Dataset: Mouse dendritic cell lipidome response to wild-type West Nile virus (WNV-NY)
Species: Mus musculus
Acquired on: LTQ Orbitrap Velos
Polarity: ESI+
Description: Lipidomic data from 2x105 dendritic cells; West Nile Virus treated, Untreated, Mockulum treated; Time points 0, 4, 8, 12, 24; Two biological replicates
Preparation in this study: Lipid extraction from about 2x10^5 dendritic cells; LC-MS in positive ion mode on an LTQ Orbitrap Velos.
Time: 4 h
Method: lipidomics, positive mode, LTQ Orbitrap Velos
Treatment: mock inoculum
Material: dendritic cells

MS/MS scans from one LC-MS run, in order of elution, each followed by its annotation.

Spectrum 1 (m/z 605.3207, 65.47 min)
- 159.0816 [9.1] (C11H11O+)
- 193.0428 [7.8]
- 197.1341 [3.5]
- 213.1655 [10.3] (C16H21+)
- 215.1447 [23.9] (C15H19O+)
- 223.0537 [21.9] (C11H12O3P+)
- 225.0695 [3.3]
- 241.0642 [8.1]
- 243.1762 [8.7] (C17H23O+)
- 271.2077 [51.2] (C19H27O+)
- 279.1167 [100.0] (C15H20O3P+)
- 281.1323 [3.2]
- 297.1273 [15.0]
- 335.1797 [45.8] (C19H28O3P+)
- 343.0887 [8.2]
- 353.1902 [3.2]
- 361.0996 [5.5]
- 399.1517 [4.1]
- 417.1613 [4.1]
- 493.1949 [7.4]
- 549.2571 [4.7]
- 605.3200 [68.8] (C33H51O6P2+ precursor)
Interpretation: [M+H]+, C33H50O6P2, CC(C)(C)c1ccc(OP2OCC3(CO2)COP(Oc2ccc(C(C)(C)C)cc2C(C)(C)C)OC3)c(C(C)(C)C)c1, Bis (2,4-di-tert-butylphenyl) pentaerythritol diphosphite [level 2]

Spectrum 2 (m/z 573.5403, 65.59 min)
- 95.0865 [20.4] (C7H11+)
- 109.1022 [18.8] (C8H13+)
- 121.1022 [10.4] (C9H13+)
- 123.1180 [13.6] (C9H15+)
- 135.1180 [12.7] (C10H15+)
- 149.1338 [12.6] (C11H17+)
- 151.1494 [10.3] (C11H19+)
- 163.1496 [10.0] (C12H19+)
- 245.2287 [25.0] (C18H29+)
- 247.2442 [18.5] (C18H31+)
- 263.2393 [45.1] (C18H31O+)
- 265.2552 [27.2] (C18H33O+)
- 275.2394 [26.5] (C19H31O+)
- 280.2663 [30.7] (C18H34NO+)
- 282.2817 [96.4] (C18H36NO+)
- 292.2663 [100.0] (C19H34NO+)
- 294.2817 [56.5] (C19H36NO+)
- 309.2929 [25.8] (C19H37N2O+)
- 311.3085 [16.1] (C19H39N2O+)
- 556.5138 [51.4] (C37H66NO2+)
- 557.5176 [10.5]
- 573.5403 [92.7] (C37H69N2O2+ precursor)
Interpretation: Ion formula C37H69N2O2+; adduct and structure open. Likely class: Fatty Acyls.

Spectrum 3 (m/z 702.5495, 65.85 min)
- 95.0864 [3.9]
- 97.1021 [2.2]
- 109.1020 [3.6]
- 121.1019 [2.0]
- 135.1176 [2.5]
- 239.2388 [2.5]
- 257.2494 [3.2]
- 265.2550 [2.3]
- 266.2862 [7.3] (C18H36N+)
- 292.3017 [4.5] (C20H38N+)
- 313.2762 [76.9] (C19H37O3+)
- 339.2918 [100.0] (C21H39O3+)
- 364.2641 [12.8] (C18H39NO4P+)
- 390.2801 [10.1] (C20H41NO4P+)
Interpretation: Ion formula C39H77NO7P+; adduct and structure open. Likely class: Glycerophospholipids.

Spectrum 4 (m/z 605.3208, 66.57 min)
- 121.1021 [3.7]
- 159.0817 [10.6] (C11H11O+)
- 193.0428 [7.9]
- 213.1656 [11.9] (C16H21+)
- 215.1447 [24.8] (C15H19O+)
- 223.0536 [21.9] (C11H12O3P+)
- 225.0693 [3.4]
- 241.0645 [9.5]
- 243.1764 [10.8] (C17H23O+)
- 271.2079 [57.3] (C19H27O+)
- 279.1167 [100.0] (C15H20O3P+)
- 281.1324 [4.0]
- 297.1275 [14.5]
- 335.1798 [50.8] (C19H28O3P+)
- 343.0887 [7.1]
- 353.1899 [3.7]
- 361.0994 [6.1]
- 399.1517 [4.0]
- 417.1622 [4.3]
- 493.1948 [6.5]
- 549.2582 [5.0]
- 605.3202 [68.9] (C33H51O6P2+ precursor)
Interpretation: C33H50O6P2, seen as [M+H]+. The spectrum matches Bis (2,4-di-tert-butylphenyl) pentaerythritol diphosphite, c1(OP2OCC3(CO2)COP(Oc2ccc(C(C)(C)C)cc2C(C)(C)C)OC3)ccc(C(C)(C)C)cc1C(C)(C)C (MSI level 2). No standard was run, so an isomer is possible.

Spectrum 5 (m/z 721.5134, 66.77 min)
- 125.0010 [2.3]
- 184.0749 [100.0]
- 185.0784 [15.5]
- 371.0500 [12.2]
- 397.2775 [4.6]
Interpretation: No confident match or formula.

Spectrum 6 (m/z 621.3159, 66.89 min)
- 147.1179 [2.7] (C11H15+)
- 159.0817 [3.7] (C11H11O+)
- 193.0426 [3.5]
- 213.1653 [4.7] (C16H21+)
- 215.1446 [11.4] (C15H19O+)
- 223.0536 [13.4] (C11H12O3P+)
- 241.1967 [2.2] (C18H25+)
- 243.1763 [3.4] (C17H23O+)
- 271.2078 [21.0] (C19H27O+)
- 279.1166 [21.8] (C15H20O3P+)
- 310.3126 [4.4]
- 327.3399 [1.8]
- 335.1797 [16.7] (C19H28O3P+)
- 338.3445 [3.0]
- 355.3699 [2.2]
- 377.0944 [3.2] (C15H23O7P2+)
- 397.0626 [1.8] (C17H19O7P2+)
- 433.1574 [22.7] (C19H31O7P2+)
- 453.1264 [15.7] (C21H27O7P2+)
- 509.1892 [38.1] (C25H35O7P2+)
- 565.2524 [5.8] (C29H43O7P2+)
- 621.3149 [100.0] (C33H51O7P2+ precursor)
Interpretation: Likely formula C33H50O7P2 ([M+H]+, ion C33H51O7P2+). Likely class: Benzene and substituted derivatives.
Possible structures for C33H50O7P2 [M+H]+ (probability): CC(C)(C)c1ccc(OP2OCC3(CO2)COP(=O)(Oc2ccc(C(C)(C)C)cc2C(C)(C)C)OC3)c(C(C)(C)C)c1 (0.30); CC(C)(C)c1ccc(OP2(=O)OCC3(CO2)COP(=O)(c2ccc(C(C)(C)C)cc2C(C)(C)C)OC3)c(C(C)(C)C)c1 (in silico) (0.04); other (0.66)

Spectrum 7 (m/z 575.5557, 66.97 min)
- 95.0864 [5.3] (C7H11+)
- 97.1021 [5.8] (C7H13+)
- 109.1022 [5.2] (C8H13+)
- 111.1179 [4.6] (C8H15+)
- 114.0924 [3.2]
- 121.1023 [4.2] (C9H13+)
- 123.1180 [3.4]
- 128.1081 [3.5]
- 135.1179 [5.7] (C10H15+)
- 142.1239 [2.9]
- 149.1337 [4.4] (C11H17+)
- 156.1397 [2.5]
- 163.1496 [3.0]
- 247.2442 [16.1] (C18H31+)
- 259.2445 [3.1]
- 265.2550 [28.3] (C18H33O+)
- 277.2553 [6.0] (C19H33O+)
- 282.2816 [100.0] (C18H36NO+)
- 294.2816 [62.5] (C19H36NO+)
- 311.3084 [17.8] (C19H39N2O+)
- 558.5294 [29.9] (C37H68NO2+)
- 575.5566 [42.6] (C37H71N2O2+ precursor)
Interpretation: Ion formula C37H71N2O2+; adduct and structure open.

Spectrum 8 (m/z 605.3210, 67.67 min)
- 121.1022 [3.7]
- 159.0817 [12.0] (C11H11O+)
- 193.0428 [8.8]
- 213.1655 [13.4] (C16H21+)
- 215.1447 [29.4] (C15H19O+)
- 223.0536 [22.1] (C11H12O3P+)
- 225.0696 [3.5]
- 241.0643 [8.2]
- 243.1764 [11.7] (C17H23O+)
- 271.2078 [70.2] (C19H27O+)
- 279.1167 [100.0] (C15H20O3P+)
- 281.1323 [4.1]
- 297.1273 [13.6]
- 335.1797 [61.8] (C19H28O3P+)
- 343.0886 [8.8]
- 353.1901 [3.5]
- 361.0988 [6.3]
- 399.1511 [3.9]
- 417.1621 [3.5]
- 493.1949 [6.7]
- 549.2571 [4.7]
- 605.3201 [71.6] (C33H51O6P2+ precursor)
Interpretation: Putatively Bis (2,4-di-tert-butylphenyl) pentaerythritol diphosphite (C33H50O6P2, [M+H]+): CC(C)(C)c1ccc(OP2OCC3(CO2)COP(Oc2ccc(C(C)(C)C)cc2C(C)(C)C)OC3)c(C(C)(C)C)c1

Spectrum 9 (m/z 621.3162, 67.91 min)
- 147.1180 [2.4] (C11H15+)
- 159.0818 [3.6] (C11H11O+)
- 193.0428 [3.1]
- 213.1655 [4.1] (C16H21+)
- 215.1448 [11.5] (C15H19O+)
- 223.0537 [12.5] (C11H12O3P+)
- 241.1969 [1.9] (C18H25+)
- 243.1765 [3.6] (C17H23O+)
- 271.2079 [21.8] (C19H27O+)
- 279.1167 [21.3] (C15H20O3P+)
- 297.1278 [1.9] (C15H22O4P+)
- 310.3130 [3.9]
- 335.1798 [16.5] (C19H28O3P+)
- 338.3448 [2.7]
- 377.0943 [3.4] (C15H23O7P2+)
- 397.0632 [2.0] (C17H19O7P2+)
- 433.1579 [22.3] (C19H31O7P2+)
- 453.1268 [14.6] (C21H27O7P2+)
- 509.1896 [37.2] (C25H35O7P2+)
- 526.1092 [2.7]
- 565.2527 [5.3] (C29H43O7P2+)
- 621.3153 [100.0] (C33H51O7P2+ precursor)
Interpretation: Likely formula C33H50O7P2 ([M+H]+, ion C33H51O7P2+). Likely class: Benzene and substituted derivatives.
Possible structures for C33H50O7P2 [M+H]+ (probability): CC(C)(C)c1ccc(OP2OCC3(CO2)COP(=O)(Oc2ccc(C(C)(C)C)cc2C(C)(C)C)OC3)c(C(C)(C)C)c1 (0.30); CC(C)(C)c1ccc(OP2(=O)OCC3(CO2)COP(=O)(c2ccc(C(C)(C)C)cc2C(C)(C)C)OC3)c(C(C)(C)C)c1 (in silico) (0.04); other (0.66)

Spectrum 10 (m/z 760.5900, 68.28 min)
- 184.0750 [100.0] (C5H15NO4P+)
- 195.0381 [2.1]
- 314.3081 [13.7] (C19H40NO2+)
- 760.5839 [2.3] (C42H83NO8P+ precursor)
Interpretation: Likely formula C42H82NO8P ([M+H]+, ion C42H83NO8P+).

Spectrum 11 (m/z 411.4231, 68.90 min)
- 95.0863 [29.1] (C7H11+)
- 97.1019 [39.2] (C7H13+)
- 103.0762 [55.6] (C5H11O2+)
- 109.1022 [22.0] (C8H13+)
- 111.0814 [14.6] (C7H11O+)
- 111.1177 [14.9] (C8H15+)
- 117.0919 [23.8] (C6H13O2+)
- 121.1020 [23.2] (C9H13+)
- 125.0970 [27.9] (C8H13O+)
- 135.1178 [28.3] (C10H15+)
- 139.1127 [33.6] (C9H15O+)
- 149.1335 [25.3] (C11H17+)
- 153.1285 [23.1] (C10H17O+)
- 163.1494 [17.0] (C12H19+)
- 173.1549 [14.7] (C10H21O2+)
- 177.1656 [15.8] (C13H21+)
- 181.1597 [13.4] (C12H21O+)
- 187.1707 [17.2] (C11H23O2+)
- 243.2336 [16.3] (C15H31O2+)
- 257.2494 [13.5] (C16H33O2+)
- 271.2651 [13.2] (C17H35O2+)
- 411.4239 [100.0] (C27H55O2+ precursor)
Interpretation: Likely formula C27H54O2 ([M+H]+, ion C27H55O2+). Likely class: Fatty Acyls.
Possible structures for C27H54O2 [M+H]+ (probability): Methyl hexacosanoate, CCCCCCCCCCCCCCCCCCCCCCCCCC(=O)OC (0.33); 3-methylbutyl docosanoate, CCCCCCCCCCCCCCCCCCCCCC(=O)OCCC(C)C (0.03); other (0.64)

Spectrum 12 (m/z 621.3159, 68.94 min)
- 147.1179 [2.9] (C11H15+)
- 159.0816 [3.7] (C11H11O+)
- 193.0427 [2.9]
- 213.1654 [4.3] (C16H21+)
- 215.1447 [11.5] (C15H19O+)
- 223.0536 [12.5] (C11H12O3P+)
- 241.1972 [1.9] (C18H25+)
- 243.1763 [3.7] (C17H23O+)
- 271.2078 [22.5] (C19H27O+)
- 279.1167 [20.9] (C15H20O3P+)
- 310.3128 [7.7]
- 327.3394 [4.0]
- 335.1797 [16.0] (C19H28O3P+)
- 338.3444 [5.1]
- 355.3716 [3.0]
- 377.0945 [3.5] (C15H23O7P2+)
- 397.0621 [2.2] (C17H19O7P2+)
- 433.1577 [22.5] (C19H31O7P2+)
- 453.1266 [13.8] (C21H27O7P2+)
- 509.1892 [37.2] (C25H35O7P2+)
- 565.2528 [5.7] (C29H43O7P2+)
- 621.3151 [100.0] (C33H51O7P2+ precursor)
Interpretation: Likely formula C33H50O7P2 ([M+H]+, ion C33H51O7P2+). Likely class: Benzene and substituted derivatives.
Possible structures for C33H50O7P2 [M+H]+ (probability): CC(C)(C)c1ccc(OP2OCC3(CO2)COP(=O)(Oc2ccc(C(C)(C)C)cc2C(C)(C)C)OC3)c(C(C)(C)C)c1 (0.30); CC(C)(C)c1ccc(OP2(=O)OCC3(CO2)COP(=O)(c2ccc(C(C)(C)C)cc2C(C)(C)C)OC3)c(C(C)(C)C)c1 (in silico) (0.04); other (0.66)

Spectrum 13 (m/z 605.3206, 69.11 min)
- 121.1021 [6.0]
- 159.0817 [15.9] (C11H11O+)
- 193.0426 [8.6]
- 213.1655 [13.9] (C16H21+)
- 215.0853 [4.3]
- 215.1446 [30.5] (C15H19O+)
- 223.0537 [20.8] (C11H12O3P+)
- 241.0645 [10.2]
- 243.1763 [13.5] (C17H23O+)
- 271.2078 [82.1] (C19H27O+)
- 279.1167 [100.0] (C15H20O3P+)
- 297.1274 [13.5]
- 310.3118 [5.7]
- 322.3128 [5.3]
- 335.1797 [70.4] (C19H28O3P+)
- 343.0887 [8.3]
- 361.1001 [5.8]
- 399.1511 [4.1]
- 417.1631 [4.0]
- 493.1949 [7.4]
- 549.2575 [5.2]
- 605.3202 [75.8] (C33H51O6P2+ precursor)
Interpretation: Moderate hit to Bis (2,4-di-tert-butylphenyl) pentaerythritol diphosphite, CC(C)(C)c1ccc(OP2OCC3(CO2)COP(Oc2ccc(C(C)(C)C)cc2C(C)(C)C)OC3)c(C(C)(C)C)c1; C33H50O6P2 as [M+H]+. The formula is firmer than the structure.

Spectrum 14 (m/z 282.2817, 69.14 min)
- 95.0863 [7.9] (C7H11+)
- 97.1020 [13.4] (C7H13+)
- 100.0765 [5.7] (C5H10NO+)
- 109.1021 [5.9] (C8H13+)
- 111.0814 [4.8] (C7H11O+)
- 111.1177 [8.7] (C8H15+)
- 114.0923 [10.1] (C6H12NO+)
- 121.1021 [6.3] (C9H13+)
- 123.1178 [4.4] (C9H15+)
- 125.0971 [4.4] (C8H13O+)
- 128.1080 [8.2] (C7H14NO+)
- 135.1178 [9.1] (C10H15+)
- 139.1128 [4.2] (C9H15O+)
- 142.1237 [6.2] (C8H16NO+)
- 149.1336 [8.5] (C11H17+)
- 156.1395 [5.0] (C9H18NO+)
- 163.1494 [4.7]
- 170.1553 [4.1] (C10H20NO+)
- 177.1651 [4.0]
- 247.2440 [28.7] (C18H31+)
- 265.2548 [25.7] (C18H33O+)
- 282.2813 [100.0] (C18H36NO+ precursor)
Interpretation: Ion formula C18H36NO+; adduct and structure open. Likely class: Fatty Acyls.

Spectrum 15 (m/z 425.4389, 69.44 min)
- 95.0864 [23.8] (C7H11+)
- 97.1020 [31.5] (C7H13+)
- 103.0762 [43.9] (C5H11O2+)
- 109.1021 [18.9] (C8H13+)
- 111.0814 [12.8] (C7H11O+)
- 111.1178 [14.5] (C8H15+)
- 117.0920 [22.4] (C6H13O2+)
- 121.1021 [21.6] (C9H13+)
- 125.0971 [24.4] (C8H13O+)
- 135.1178 [27.4] (C10H15+)
- 139.1128 [28.6] (C9H15O+)
- 149.1336 [24.6] (C11H17+)
- 153.1285 [22.0] (C10H17O+)
- 163.1495 [19.9] (C12H19+)
- 167.1444 [15.8] (C11H19O+)
- 177.1652 [13.6] (C13H21+)
- 201.1865 [13.8] (C12H25O2+)
- 215.2022 [14.0] (C13H27O2+)
- 229.2180 [15.3] (C14H29O2+)
- 243.2339 [13.8] (C15H31O2+)
- 257.2496 [13.4] (C16H33O2+)
- 425.4386 [100.0] (C28H57O2+ precursor)
Interpretation: Ion formula C28H57O2+; adduct and structure open.

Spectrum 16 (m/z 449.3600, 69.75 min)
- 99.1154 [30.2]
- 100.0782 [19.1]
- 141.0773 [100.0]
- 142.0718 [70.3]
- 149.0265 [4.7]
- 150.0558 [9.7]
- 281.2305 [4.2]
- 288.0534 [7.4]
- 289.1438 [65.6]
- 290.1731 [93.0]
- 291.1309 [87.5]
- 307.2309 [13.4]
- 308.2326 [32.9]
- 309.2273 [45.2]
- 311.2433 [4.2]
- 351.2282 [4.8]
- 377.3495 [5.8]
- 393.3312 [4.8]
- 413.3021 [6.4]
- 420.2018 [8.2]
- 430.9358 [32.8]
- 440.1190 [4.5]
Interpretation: Unassigned.

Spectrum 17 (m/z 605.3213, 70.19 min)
- 121.1021 [5.9]
- 147.1180 [3.8]
- 159.0817 [13.7] (C11H11O+)
- 193.0428 [9.4]
- 213.1655 [14.8] (C16H21+)
- 215.0852 [4.7]
- 215.1446 [27.7] (C15H19O+)
- 223.0536 [23.6] (C11H12O3P+)
- 241.0642 [10.5]
- 243.1763 [13.4] (C17H23O+)
- 271.2079 [81.2] (C19H27O+)
- 279.1167 [100.0] (C15H20O3P+)
- 281.1317 [4.1]
- 297.1274 [15.9]
- 335.1797 [61.0] (C19H28O3P+)
- 343.0886 [9.7]
- 361.0992 [6.5]
- 399.1511 [4.4]
- 417.1620 [4.3]
- 493.1944 [6.6]
- 549.2582 [3.9]
- 605.3204 [62.9] (C33H51O6P2+ precursor)
Interpretation: Level 3: C33H50O6P2 | [M+H]+ | Bis (2,4-di-tert-butylphenyl) pentaerythritol diphosphite or isomer | CC(C)(C)c1ccc(OP2OCC3(CO2)COP(Oc2ccc(C(C)(C)C)cc2C(C)(C)C)OC3)c(C(C)(C)C)c1

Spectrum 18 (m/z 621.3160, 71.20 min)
- 147.1181 [28.7] (C11H15+)
- 159.0817 [14.6] (C11H11O+)
- 175.0168 [7.4] (C6H8O4P+)
- 193.0430 [9.1]
- 213.1654 [10.6] (C16H21+)
- 215.1448 [34.9] (C15H19O+)
- 223.0537 [68.6] (C11H12O3P+)
- 241.0645 [9.6] (C11H14O4P+)
- 243.1765 [8.6] (C17H23O+)
- 244.9993 [21.8] (C5H11O7P2+)
- 271.2079 [57.5] (C19H27O+)
- 279.1167 [58.7] (C15H20O3P+)
- 297.1271 [10.0] (C15H22O4P+)
- 321.0311 [11.8] (C11H15O7P2+)
- 335.1799 [15.7] (C19H28O3P+)
- 338.3448 [7.8]
- 377.0948 [20.8] (C15H23O7P2+)
- 397.0636 [10.6] (C17H19O7P2+)
- 433.1578 [100.0] (C19H31O7P2+)
- 453.1266 [37.7] (C21H27O7P2+)
- 509.1894 [39.8] (C25H35O7P2+)
- 621.3152 [99.2] (C33H51O7P2+ precursor)
Interpretation: Likely formula C33H50O7P2 ([M+H]+, ion C33H51O7P2+). Likely class: Benzene and substituted derivatives.
Possible structures for C33H50O7P2 [M+H]+ (probability): CC(C)(C)c1ccc(OP2OCC3(CO2)COP(=O)(Oc2ccc(C(C)(C)C)cc2C(C)(C)C)OC3)c(C(C)(C)C)c1 (0.30); CC(C)(C)c1ccc(OP2(=O)OCC3(CO2)COP(=O)(c2ccc(C(C)(C)C)cc2C(C)(C)C)OC3)c(C(C)(C)C)c1 (in silico) (0.04); other (0.66)

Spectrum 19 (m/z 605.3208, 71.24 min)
- 97.1020 [4.3]
- 121.1020 [3.9]
- 159.0817 [13.4] (C11H11O+)
- 193.0427 [7.2]
- 213.1655 [11.7] (C16H21+)
- 215.0850 [3.9]
- 215.1446 [28.0] (C15H19O+)
- 223.0535 [20.8] (C11H12O3P+)
- 231.1763 [3.8]
- 241.0644 [8.5]
- 243.1763 [12.9] (C17H23O+)
- 271.2078 [73.6] (C19H27O+)
- 279.1166 [100.0] (C15H20O3P+)
- 297.1273 [14.2]
- 335.1797 [67.7] (C19H28O3P+)
- 343.0890 [8.6]
- 353.1905 [4.1]
- 361.0985 [5.7]
- 417.1614 [3.6]
- 493.1941 [8.1]
- 549.2571 [5.0]
- 605.3201 [78.0] (C33H51O6P2+ precursor)
Interpretation: Putatively Bis (2,4-di-tert-butylphenyl) pentaerythritol diphosphite (C33H50O6P2, [M+H]+): CC(C)(C)c1ccc(OP2OCC3(CO2)COP(Oc2ccc(C(C)(C)C)cc2C(C)(C)C)OC3)c(C(C)(C)C)c1

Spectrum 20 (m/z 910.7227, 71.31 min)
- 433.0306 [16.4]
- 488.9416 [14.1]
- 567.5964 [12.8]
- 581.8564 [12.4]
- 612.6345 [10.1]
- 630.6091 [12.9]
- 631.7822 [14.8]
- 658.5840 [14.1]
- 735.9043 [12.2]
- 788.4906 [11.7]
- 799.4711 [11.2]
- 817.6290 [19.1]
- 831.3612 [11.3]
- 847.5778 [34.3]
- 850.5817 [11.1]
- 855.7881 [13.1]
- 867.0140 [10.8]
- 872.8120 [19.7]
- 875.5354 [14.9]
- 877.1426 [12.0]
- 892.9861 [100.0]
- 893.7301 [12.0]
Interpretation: Unknown.

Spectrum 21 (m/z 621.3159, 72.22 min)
- 147.1181 [2.9] (C11H15+)
- 159.0818 [4.3] (C11H11O+)
- 193.0428 [3.8]
- 213.1656 [4.4] (C16H21+)
- 215.1449 [11.5] (C15H19O+)
- 223.0538 [13.4] (C11H12O3P+)
- 241.1973 [2.5] (C18H25+)
- 243.1765 [4.3] (C17H23O+)
- 244.9997 [2.3] (C5H11O7P2+)
- 271.2079 [23.7] (C19H27O+)
- 279.1168 [21.3] (C15H20O3P+)
- 295.1125 [1.5]
- 297.1270 [1.5]
- 335.1798 [17.2] (C19H28O3P+)
- 377.0947 [3.3] (C15H23O7P2+)
- 397.0646 [2.1] (C17H19O7P2+)
- 427.0676 [1.7]
- 433.1579 [23.6] (C19H31O7P2+)
- 453.1267 [16.6] (C21H27O7P2+)
- 509.1895 [38.9] (C25H35O7P2+)
- 565.2529 [6.2] (C29H43O7P2+)
- 621.3155 [100.0] (C33H51O7P2+ precursor)
Interpretation: Likely formula C33H50O7P2 ([M+H]+, ion C33H51O7P2+). Likely class: Benzene and substituted derivatives.
Possible structures for C33H50O7P2 [M+H]+ (probability): CC(C)(C)c1ccc(OP2OCC3(CO2)COP(=O)(Oc2ccc(C(C)(C)C)cc2C(C)(C)C)OC3)c(C(C)(C)C)c1 (0.30); CC(C)(C)c1ccc(OP2(=O)OCC3(CO2)COP(=O)(c2ccc(C(C)(C)C)cc2C(C)(C)C)OC3)c(C(C)(C)C)c1 (in silico) (0.04); other (0.66)

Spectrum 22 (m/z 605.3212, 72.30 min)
- 95.0865 [5.2]
- 109.1022 [4.6]
- 121.1020 [4.9]
- 159.0816 [12.7] (C11H11O+)
- 193.0427 [7.2]
- 213.1655 [13.4] (C16H21+)
- 215.0858 [4.2]
- 215.1446 [29.0] (C15H19O+)
- 223.0535 [22.4] (C11H12O3P+)
- 241.0645 [9.5]
- 243.1763 [12.6] (C17H23O+)
- 271.2076 [75.7] (C19H27O+)
- 279.1165 [100.0] (C15H20O3P+)
- 297.1272 [16.5]
- 335.1797 [68.6] (C19H28O3P+)
- 343.0887 [9.0]
- 353.1896 [4.2]
- 361.0990 [7.1]
- 399.1508 [3.9]
- 493.1937 [8.3]
- 549.2599 [5.2]
- 605.3194 [80.9] (C33H51O6P2+ precursor)
Interpretation: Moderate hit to Bis (2,4-di-tert-butylphenyl) pentaerythritol diphosphite, CC(C)(C)c1ccc(OP2OCC3(CO2)COP(Oc2ccc(C(C)(C)C)cc2C(C)(C)C)OC3)c(C(C)(C)C)c1; C33H50O6P2 as [M+H]+. The formula is firmer than the structure.

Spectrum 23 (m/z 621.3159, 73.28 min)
- 121.1020 [1.5]
- 147.1180 [2.6] (C11H15+)
- 159.0816 [3.9] (C11H11O+)
- 193.0426 [3.4]
- 213.1655 [4.3] (C16H21+)
- 215.1446 [13.4] (C15H19O+)
- 223.0536 [13.7] (C11H12O3P+)
- 241.1967 [2.1] (C18H25+)
- 243.1759 [3.7] (C17H23O+)
- 244.9998 [1.9] (C5H11O7P2+)
- 271.2077 [24.1] (C19H27O+)
- 279.1165 [24.3] (C15H20O3P+)
- 295.1119 [1.8] (C15H20O4P+)
- 297.1269 [1.9] (C15H22O4P+)
- 335.1796 [17.1] (C19H28O3P+)
- 377.0945 [3.9] (C15H23O7P2+)
- 397.0627 [2.0] (C17H19O7P2+)
- 433.1575 [22.9] (C19H31O7P2+)
- 453.1263 [16.1] (C21H27O7P2+)
- 509.1890 [40.7] (C25H35O7P2+)
- 565.2524 [5.7] (C29H43O7P2+)
- 621.3149 [100.0] (C33H51O7P2+ precursor)
Interpretation: Likely formula C33H50O7P2 ([M+H]+, ion C33H51O7P2+).
Possible structures for C33H50O7P2 [M+H]+ (probability): CC(C)(C)c1ccc(OP2OCC3(CO2)COP(=O)(Oc2ccc(C(C)(C)C)cc2C(C)(C)C)OC3)c(C(C)(C)C)c1 (0.30); CC(C)(C)c1ccc(OP2(=O)OCC3(CO2)COP(=O)(c2ccc(C(C)(C)C)cc2C(C)(C)C)OC3)c(C(C)(C)C)c1 (in silico) (0.04); other (0.66)

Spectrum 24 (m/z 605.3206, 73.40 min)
- 121.1021 [4.6]
- 159.0818 [13.7] (C11H11O+)
- 193.0429 [8.1]
- 197.1345 [4.2]
- 213.1653 [11.7] (C16H21+)
- 215.1447 [29.7] (C15H19O+)
- 223.0538 [21.0] (C11H12O3P+)
- 241.0645 [8.9]
- 243.1764 [12.8] (C17H23O+)
- 271.2079 [78.8] (C19H27O+)
- 279.1167 [100.0] (C15H20O3P+)
- 281.1317 [4.2]
- 297.1275 [13.9]
- 335.1798 [69.5] (C19H28O3P+)
- 343.0888 [8.5]
- 353.1906 [3.5]
- 361.0995 [5.1]
- 399.1517 [4.1]
- 417.1626 [3.8]
- 493.1937 [6.5]
- 549.2573 [4.9]
- 605.3201 [78.3] (C33H51O6P2+ precursor)
Interpretation: Bis (2,4-di-tert-butylphenyl) pentaerythritol diphosphite, C33H50O6P2, [M+H]+, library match (level 2). SMILES CC(C)(C)c1ccc(OP2OCC3(CO2)COP(Oc2ccc(C(C)(C)C)cc2C(C)(C)C)OC3)c(C(C)(C)C)c1

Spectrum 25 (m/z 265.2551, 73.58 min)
- 93.0707 [2.8] (C7H9+)
- 95.0864 [15.2] (C7H11+)
- 97.0657 [6.4] (C6H9O+)
- 97.1020 [17.7] (C7H13+)
- 107.0864 [4.3] (C8H11+)
- 109.1021 [12.0] (C8H13+)
- 111.0814 [7.4] (C7H11O+)
- 111.1178 [9.8] (C8H15+)
- 121.1021 [8.7] (C9H13+)
- 123.1179 [6.2] (C9H15+)
- 125.0970 [4.3] (C8H13O+)
- 135.1178 [10.9] (C10H15+)
- 137.1336 [3.8] (C10H17+)
- 139.1127 [2.7] (C9H15O+)
- 149.1337 [8.1] (C11H17+)
- 151.1493 [3.1] (C11H19+)
- 153.1285 [2.0] (C10H17O+)
- 163.1495 [5.3] (C12H19+)
- 165.1650 [2.7] (C12H21+)
- 177.1653 [3.6] (C13H21+)
- 247.2441 [18.2] (C18H31+)
- 265.2548 [100.0] (C18H33O+ precursor)
Interpretation: Ion formula C18H33O+; adduct and structure open.
